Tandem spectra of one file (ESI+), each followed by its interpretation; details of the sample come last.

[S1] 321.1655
110.0600 = 39 <C6H8NO+>, 124.0757 = 27 <C7H10NO+>, 126.0549 = 26 <C6H8NO2+>, 134.0599 = 86 <C8H8NO+>,
135.0439 = 34 <C8H7O2+>, 152.0708 = 55 <C8H10NO2+>, 168.0658 = 27 <C8H10NO3+>, 169.0982 = 27,
180.0661 = 27, 193.0984 = 51, 194.0814 = 90 <C10H12NO3+>, 212.0920 = 32 <C10H14NO4+>,
235.1078 = 57 <C12H15N2O3+>, 253.1183 = 59 <C12H17N2O4+>, 271.1287 = 72 <C12H19N2O5+>, 289.1395 = 100 <C12H21N2O6+>,
303.0980 = 35, 303.1574 = 33
Ion C13H25N2O7+, likely [M+H]+ of C13H24N2O7; structure open. It comes off at 2.2 min.

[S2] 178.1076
83.0492 = 4 <C5H7O+>, 84.0446 = 39 <C4H6NO+>, 85.0285 = 9 <C4H5O2+>, 86.0602 = 7 <C4H8NO+>,
87.0441 = 5 <C4H7O2+>, 98.0602 = 6 <C5H8NO+>, 100.0757 = 6 <C5H10NO+>, 102.0547 = 4 <C4H8NO2+>,
104.0706 = 33 <C4H10NO2+>, 110.0600 = 5 <C6H8NO+>, 113.9638 = 16, 128.0707 = 19 <C6H10NO2+>,
131.9742 = 11, 146.0813 = 100 <C6H12NO3+>, 150.0905 = 4, 159.9691 = 7,
160.0966 = 7 <C7H14NO3+>, 178.1075 = 18 <precursor>
Ion C7H16NO4+, likely [M+H]+ of C7H15NO4; structure open. Class: Organooxygen compounds. It comes off at 1.1 min.

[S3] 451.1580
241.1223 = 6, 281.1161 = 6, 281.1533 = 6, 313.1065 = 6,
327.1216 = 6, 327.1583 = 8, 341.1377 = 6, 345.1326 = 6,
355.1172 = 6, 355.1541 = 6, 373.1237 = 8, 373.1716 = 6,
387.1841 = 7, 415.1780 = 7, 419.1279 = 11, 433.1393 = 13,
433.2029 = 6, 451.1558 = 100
No annotation. It comes off at 5.8 min.

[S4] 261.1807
81.0699 = 7 <C6H9+>, 83.0855 = 7 <C6H11+>, 84.0570 = 6, 86.0601 = 53 <C4H8NO+>,
95.0855 = 7 <C7H11+>, 97.1012 = 6 <C7H13+>, 98.0726 = 52, 100.0756 = 23 <C5H10NO+>,
114.0913 = 35 <C6H12NO+>, 115.0992 = 14, 128.1069 = 100 <C7H14NO+>, 142.1226 = 77 <C8H16NO+>,
156.1383 = 21 <C9H18NO+>, 163.1480 = 10, 181.1587 = 5, 185.1773 = 87,
198.1851 = 9, 261.1811 = 31 <precursor>
Ion C12H25N2O4+, likely [M+H]+ of C12H24N2O4; structure open. It comes off at 9.7 min.

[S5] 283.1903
81.0700 = 28 <C6H9+>, 83.0857 = 32 <C6H11+>, 85.1013 = 36 <C6H13+>, 95.0855 = 67 <C7H11+>,
107.0855 = 38 <C8H11+>, 109.1012 = 100 <C8H13+>, 121.0648 = 29 <C8H9O+>, 121.1012 = 42 <C9H13+>,
123.1168 = 72 <C9H15+>, 135.1167 = 28 <C10H15+>, 163.1481 = 64 <C12H19+>, 165.1638 = 54 <C12H21+>,
181.0859 = 40 <C10H13O3+>, 205.1587 = 40 <C14H21O+>, 209.1535 = 56 <C13H21O2+>, 233.1536 = 39 <C15H21O2+>,
251.1643 = 26 <C15H23O3+>, 283.1913 = 99 <precursor>
Ion formula C16H27O4+; adduct and structure open. It comes off at 10.2 min.

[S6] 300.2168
85.1013 = 10 <C6H13+>, 95.0855 = 12 <C7H11+>, 97.1013 = 6 <C7H13+>, 107.0855 = 7 <C8H11+>,
109.1012 = 22 <C8H13+>, 121.1012 = 8 <C9H13+>, 123.1168 = 12 <C9H15+>, 149.0961 = 6 <C10H13O+>,
157.0495 = 8 <C7H9O4+>, 163.1481 = 11 <C12H19+>, 165.1638 = 15 <C12H21+>, 181.0858 = 6,
205.1587 = 13 <C14H21O+>, 209.1536 = 14 <C13H21O2+>, 233.1537 = 15 <C15H21O2+>, 251.1641 = 9 <C15H23O3+>,
265.1801 = 9 <C16H25O3+>, 283.1905 = 100 <C16H27O4+>
Ion C16H30NO4+, likely [M+NH4]+ of C16H26O4; structure open. It comes off at 10.2 min.

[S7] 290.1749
110.0603 = 1 <C6H8NO+>, 118.0868 = 1 <C5H12NO2+>, 124.0758 = 1 <C7H10NO+>, 142.0864 = 1 <C7H12NO2+>,
216.1024 = 1 <C13H14NO2+>, 230.1175 = 2 <C14H16NO2+>, 244.0980 = 1, 244.1339 = 1 <C15H18NO2+>,
244.1703 = 1 <C16H22NO+>, 245.1293 = 1, 247.0795 = 1, 249.1232 = 1,
254.1544 = 1 <C17H20NO+>, 272.1310 = 2, 272.1650 = 4 <C17H22NO2+>, 273.1241 = 1,
275.0720 = 1, 290.1755 = 100 <precursor>
Ion formula C17H24NO3+; adduct and structure open. It comes off at 3.4 min.

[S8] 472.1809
285.1118 = 24, 299.0920 = 27, 313.1074 = 32 <C18H17O5+>, 317.1020 = 26,
331.1172 = 33 <C18H19O6+>, 345.1339 = 27 <C19H21O6+>, 359.1134 = 45 <C19H19O7+>, 373.1277 = 46 <C20H21O7+>,
377.1245 = 36, 387.1032 = 25, 391.1397 = 59 <C20H23O8+>, 401.1179 = 23,
405.1207 = 31, 409.1559 = 35, 419.1311 = 69, 431.1283 = 37,
437.1455 = 100 <C21H25O10+>, 455.1570 = 42
Ion C21H30NO11+, likely [M+NH4]+ of C21H26O11; structure open. It comes off at 4.2 min.

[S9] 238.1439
79.0544 = 1, 91.0542 = 7 <C7H7+>, 99.0439 = 1, 105.0697 = 2,
107.0856 = 7 <C8H11+>, 109.0641 = 1, 113.0594 = 1, 119.0491 = 23 <C8H7O+>,
120.0570 = 1, 151.0753 = 2, 171.0655 = 1, 178.0858 = 1,
179.0702 = 57 <C10H11O3+>, 192.1011 = 1, 193.0973 = 1, 220.0971 = 2,
220.1331 = 2, 238.1434 = 100 <precursor>
Ion formula C13H20NO3+; adduct and structure open. It comes off at 2.2 min.

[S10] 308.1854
98.0964 = 10 <C6H12N+>, 116.1069 = 4 <C6H14NO+>, 124.0761 = 1 <C7H10NO+>, 174.1488 = 6 <C9H20NO2+>,
178.1588 = 3 <C12H20N+>, 232.1914 = 1, 248.0931 = 1, 248.1261 = 1,
262.1089 = 1, 262.1817 = 1, 267.1340 = 2, 274.1071 = 1,
276.0880 = 1, 290.1046 = 3, 290.1443 = 3, 290.1801 = 1,
291.1338 = 5, 308.1870 = 100 <precursor>
Ion formula C17H26NO4+; adduct and structure open. It comes off at 3.4 min.

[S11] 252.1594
111.0440 = 1 <C6H7O2+>, 162.1278 = 2 <C11H16N+>, 185.0451 = 1, 188.1436 = 1 <C13H18N+>,
190.1599 = 1 <C13H20N+>, 192.1018 = 1 <C11H14NO2+>, 193.0974 = 1, 194.1177 = 1 <C11H16NO2+>,
206.0816 = 1, 206.1178 = 1 <C12H16NO2+>, 206.1541 = 1 <C13H20NO+>, 216.1023 = 1,
216.1389 = 1 <C14H18NO+>, 234.0756 = 1, 234.1107 = 3, 234.1494 = 3 <C14H20NO2+>,
235.1085 = 1, 252.1596 = 100 <precursor>
Ion formula C14H22NO3+; adduct and structure open. It comes off at 2.5 min.

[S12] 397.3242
81.0700 = 14 <C6H9+>, 83.0856 = 5 <C6H11+>, 95.0855 = 15 <C7H11+>, 97.1012 = 6 <C7H13+>,
107.0855 = 6 <C8H11+>, 109.1012 = 14 <C8H13+>, 119.0855 = 6 <C9H11+>, 121.1012 = 8 <C9H13+>,
123.1168 = 6 <C9H15+>, 133.1012 = 7 <C10H13+>, 135.1167 = 15 <C10H15+>, 147.1168 = 25 <C11H15+>,
149.1324 = 8 <C11H17+>, 161.1325 = 22 <C12H17+>, 175.1483 = 9 <C13H19+>, 243.2106 = 5,
379.3139 = 100 <C23H43N2S+>, 397.3248 = 19 <precursor>
Best formula C23H44N2OS as [M+H]+; not identified further. It comes off at 10.2 min.

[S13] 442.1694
301.1071 = 41 <C17H17O5+>, 315.1229 = 35 <C18H19O5+>, 329.1021 = 40 <C18H17O6+>, 329.1392 = 30 <C19H21O5+>,
343.1543 = 41, 347.1126 = 44 <C18H19O7+>, 361.1280 = 63 <C19H21O7+>, 361.1656 = 41,
365.1233 = 31 <C18H21O8+>, 375.1055 = 35, 379.1372 = 49, 389.1219 = 47 <C20H21O8+>,
389.1603 = 56, 393.1149 = 38, 401.1149 = 37, 407.1329 = 100 <C20H23O9+>,
407.1722 = 54, 425.1376 = 67
Ion C20H28NO10+, likely [M+NH4]+ of C20H24O10; structure open. It comes off at 4.8 min.

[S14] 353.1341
88.0756 = 11 <C4H10NO+>, 112.0757 = 17 <C6H10NO+>, 113.0793 = 7, 118.0863 = 20 <C5H12NO2+>,
119.0897 = 7, 132.1017 = 7 <C6H14NO2+>, 175.1154 = 9, 275.1011 = 7,
289.1159 = 9 <C12H19NO7+•>, 293.1138 = 10 <C14H17N2O5+>, 307.1283 = 9 <C15H19N2O5+>, 317.1119 = 12,
321.1745 = 9, 335.0866 = 8, 335.1234 = 47 <C16H19N2O6+>, 335.1621 = 14,
336.1086 = 12 <C16H18NO7+>, 353.1345 = 100 <precursor>
Ion formula probably C16H21N2O7+. It comes off at 2.5 min.

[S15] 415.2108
91.0542 = 4, 93.0700 = 3, 95.0855 = 4, 107.0856 = 7 <C8H11+>,
119.0855 = 100 <C9H11+>, 121.1012 = 5 <C9H13+>, 133.1013 = 3, 135.0802 = 7 <C9H11O+>,
145.1010 = 3, 157.1011 = 4 <C12H13+>, 171.1168 = 3, 183.1169 = 4,
227.1068 = 3, 337.1792 = 4, 369.2061 = 4, 374.1599 = 4,
383.1454 = 7, 415.2115 = 37 <precursor>
Ion formula C24H31O6+; adduct and structure open. It comes off at 9.5 min.

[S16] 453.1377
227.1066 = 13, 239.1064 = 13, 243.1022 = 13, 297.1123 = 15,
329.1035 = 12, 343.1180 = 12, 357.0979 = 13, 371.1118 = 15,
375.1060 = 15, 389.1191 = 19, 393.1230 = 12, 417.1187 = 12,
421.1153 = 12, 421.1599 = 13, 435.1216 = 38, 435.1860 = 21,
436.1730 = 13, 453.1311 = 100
Unassigned. It comes off at 4.0 min.

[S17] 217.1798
80.9481 = 6, 83.0856 = 6 <C6H11+>, 95.0490 = 15 <C6H7O+>, 107.0489 = 10,
111.1168 = 100 <C8H15+>, 133.0649 = 6, 135.0806 = 14, 143.0857 = 5,
147.0804 = 7, 157.1014 = 8, 161.0544 = 7, 161.0959 = 23,
171.0807 = 6, 171.1169 = 10, 175.1117 = 6, 189.0904 = 16,
189.1272 = 14, 199.1117 = 11
Ion C12H25O3+, likely [M+H]+ of C12H24O3; structure open. It comes off at 9.7 min.

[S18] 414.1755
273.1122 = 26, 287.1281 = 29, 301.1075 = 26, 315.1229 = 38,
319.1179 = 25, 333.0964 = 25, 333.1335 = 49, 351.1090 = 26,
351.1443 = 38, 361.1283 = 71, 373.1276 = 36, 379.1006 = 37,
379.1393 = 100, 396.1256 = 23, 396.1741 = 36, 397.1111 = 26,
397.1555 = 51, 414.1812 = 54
No annotation. It comes off at 4.1 min.

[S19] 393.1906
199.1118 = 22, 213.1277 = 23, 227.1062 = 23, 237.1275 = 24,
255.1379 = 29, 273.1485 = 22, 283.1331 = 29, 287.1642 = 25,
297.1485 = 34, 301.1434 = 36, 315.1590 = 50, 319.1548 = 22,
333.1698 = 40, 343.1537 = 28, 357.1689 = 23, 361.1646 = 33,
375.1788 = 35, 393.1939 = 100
Unknown. It comes off at 8.8 min.

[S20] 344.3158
81.0701 = 11 <C6H9+>, 83.0856 = 4 <C6H11+>, 88.0757 = 100 <C4H10NO+>, 95.0856 = 14 <C7H11+>,
106.0862 = 26 <C4H12NO2+>, 109.1012 = 12 <C8H13+>, 121.1011 = 6 <C9H13+>, 123.1167 = 5 <C9H15+>,
135.1170 = 6 <C10H15+>, 149.1321 = 7 <C11H17+>, 231.2103 = 4 <C17H27+>, 249.2215 = 7 <C17H29O+>,
277.2153 = 5, 283.2632 = 52 <C18H35O2+>, 295.2268 = 10, 303.1333 = 5,
303.1919 = 7, 344.3155 = 49 <precursor>
Ion C20H42NO3+, likely [M+H]+ of C20H41NO3; structure open. It comes off at 10.3 min.
Chance of each structure for C20H41NO3 [M+H]+: 45% N,N-bis(2-hydroxyethyl)hexadecanamide, CCCCCCCCCCCCCCCC(=O)N(CCO)CCO; 5% 2-(2-hydroxyethylamino)ethyl hexadecanoate, CCCCCCCCCCCCCCCC(=O)OCCNCCO (in silico); 50% other

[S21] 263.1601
96.0809 = 14 <C6H10N+>, 98.0601 = 11 <C5H8NO+>, 110.0603 = 9 <C6H8NO+>, 111.0442 = 9 <C6H7O2+>,
113.0710 = 14 <C5H9N2O+>, 124.0756 = 21 <C7H10NO+>, 128.0709 = 9 <C6H10NO2+>, 141.1022 = 8 <C7H13N2O+>,
142.0860 = 11 <C7H12NO2+>, 156.0656 = 10, 167.1180 = 40 <C9H15N2O+>, 169.0978 = 9 <C8H13N2O2+>,
182.0811 = 9 <C9H12NO3+>, 185.1286 = 12 <C9H17N2O2+>, 195.1129 = 85 <C10H15N2O2+>, 213.1234 = 100 <C10H17N2O3+>,
231.1337 = 32 <C10H19N2O4+>, 245.1215 = 11
Ion formula probably C11H23N2O5+. It comes off at 2.2 min.

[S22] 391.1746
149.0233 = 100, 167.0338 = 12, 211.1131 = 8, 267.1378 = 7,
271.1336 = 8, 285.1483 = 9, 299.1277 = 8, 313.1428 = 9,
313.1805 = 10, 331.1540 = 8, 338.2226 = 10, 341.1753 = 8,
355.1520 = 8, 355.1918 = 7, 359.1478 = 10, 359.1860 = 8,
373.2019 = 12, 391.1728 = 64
No annotation. It comes off at 8.7 min.

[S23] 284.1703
89.0597 = 16 <C4H9O2+>, 117.0546 = 100 <C5H9O3+>, 133.0859 = 17 <C6H13O3+>, 161.0809 = 7,
192.1021 = 4, 210.1487 = 6, 220.0975 = 3, 224.1638 = 6,
238.1075 = 4, 243.0743 = 4, 243.1207 = 5, 248.1292 = 4,
248.1645 = 17, 254.1763 = 4, 266.1030 = 9, 266.1459 = 9,
266.1761 = 5, 267.1447 = 24 <C11H23O7+>
Ion C11H26NO7+, likely [M+NH4]+ of C11H22O7; structure open. It comes off at 3.5 min.

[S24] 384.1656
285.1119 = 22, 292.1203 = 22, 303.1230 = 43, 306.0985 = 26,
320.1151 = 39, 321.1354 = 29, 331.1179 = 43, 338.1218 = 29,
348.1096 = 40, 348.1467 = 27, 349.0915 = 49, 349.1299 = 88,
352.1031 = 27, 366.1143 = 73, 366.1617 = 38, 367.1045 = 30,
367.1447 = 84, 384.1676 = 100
Unassigned. It comes off at 3.4 min.

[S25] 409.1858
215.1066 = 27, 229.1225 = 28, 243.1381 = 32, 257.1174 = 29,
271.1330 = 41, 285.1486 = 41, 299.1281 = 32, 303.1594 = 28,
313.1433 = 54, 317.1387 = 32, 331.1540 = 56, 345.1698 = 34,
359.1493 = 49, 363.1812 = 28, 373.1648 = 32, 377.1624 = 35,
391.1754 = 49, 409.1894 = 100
No confident match or formula. It comes off at 7.0 min.

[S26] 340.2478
93.0700 = 8 <C7H9+>, 95.0855 = 87 <C7H11+>, 107.0857 = 8 <C8H11+>, 109.1013 = 9 <C8H13+>,
113.0962 = 16 <C7H13O+>, 121.1011 = 18 <C9H13+>, 133.1012 = 7 <C10H13+>, 135.1161 = 14 <C10H15+>,
149.1326 = 8 <C11H17+>, 161.0961 = 7 <C11H13O+>, 179.1072 = 7 <C11H15O2+>, 181.1229 = 17 <C11H17O2+>,
209.1173 = 21 <C12H17O3+>, 229.1588 = 9 <C16H21O+>, 277.2174 = 9, 287.2003 = 39 <C19H27O2+>,
305.2110 = 100 <C19H29O3+>, 340.2479 = 27 <precursor>
Ion C19H34NO4+, likely [M+NH4]+ of C19H30O4; structure open. It comes off at 9.8 min.

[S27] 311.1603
124.0757 = 4 <C7H10NO+>, 126.0549 = 8 <C6H8NO2+>, 138.0912 = 8 <C8H12NO+>, 149.0965 = 7 <C10H13O+>,
154.0499 = 30 <C7H8NO3+>, 154.0857 = 5 <C8H12NO2+>, 173.0960 = 5 <C12H13O+>, 177.0908 = 5 <C11H13O2+>,
238.1077 = 9 <C12H16NO4+>, 248.1282 = 16 <C14H18NO3+>, 265.1547 = 18 <C14H21N2O3+>, 275.1302 = 7,
279.0988 = 5, 279.1342 = 7 <C14H19N2O4+>, 293.1118 = 11, 293.1483 = 13,
294.1329 = 24 <C15H20NO5+>, 311.1610 = 100 <precursor>
Ion formula C15H23N2O5+; adduct and structure open. It comes off at 3.5 min.

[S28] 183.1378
81.0699 = 9 <C6H9+>, 93.0698 = 6 <C7H9+>, 95.0855 = 10 <C7H11+>, 99.0440 = 100 <C5H7O2+>,
107.0854 = 15 <C8H11+>, 109.0647 = 6 <C7H9O+>, 109.1011 = 8 <C8H13+>, 113.0596 = 15 <C6H9O2+>,
113.9636 = 23, 121.1011 = 9 <C9H13+>, 123.0804 = 9 <C8H11O+>, 123.1167 = 17 <C9H15+>,
127.0751 = 7 <C7H11O2+>, 131.9742 = 12, 137.1324 = 8 <C10H17+>, 159.9691 = 6,
165.1273 = 18 <C11H17O+>, 183.1378 = 77 <precursor>
Ion formula C11H19O2+; adduct and structure open. It comes off at 9.1 min.

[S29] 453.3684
81.0699 = 3, 93.0698 = 3, 95.0859 = 3, 107.0855 = 3,
109.1012 = 4, 119.0854 = 4, 121.1011 = 3, 123.0802 = 3,
157.1013 = 4, 201.1270 = 2, 209.2011 = 7 <C13H25N2+>, 210.1852 = 100 <C13H24NO+>,
226.1808 = 7 <C13H24NO2+>, 227.2116 = 24 <C13H27N2O+>, 417.1858 = 4, 417.3494 = 6,
435.3582 = 5 <C26H47N2O3+>, 436.3395 = 3
Ion formula probably C26H49N2O4+. It comes off at 9.9 min.

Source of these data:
Source given for the study: environmental samples
Mass spectrometer: Q Exactive
Method: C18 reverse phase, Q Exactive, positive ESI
Extract: solid phase extraction (PPL), methanol
Material: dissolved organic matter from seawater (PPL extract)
Study: Lab ETNP 2017 and 2018
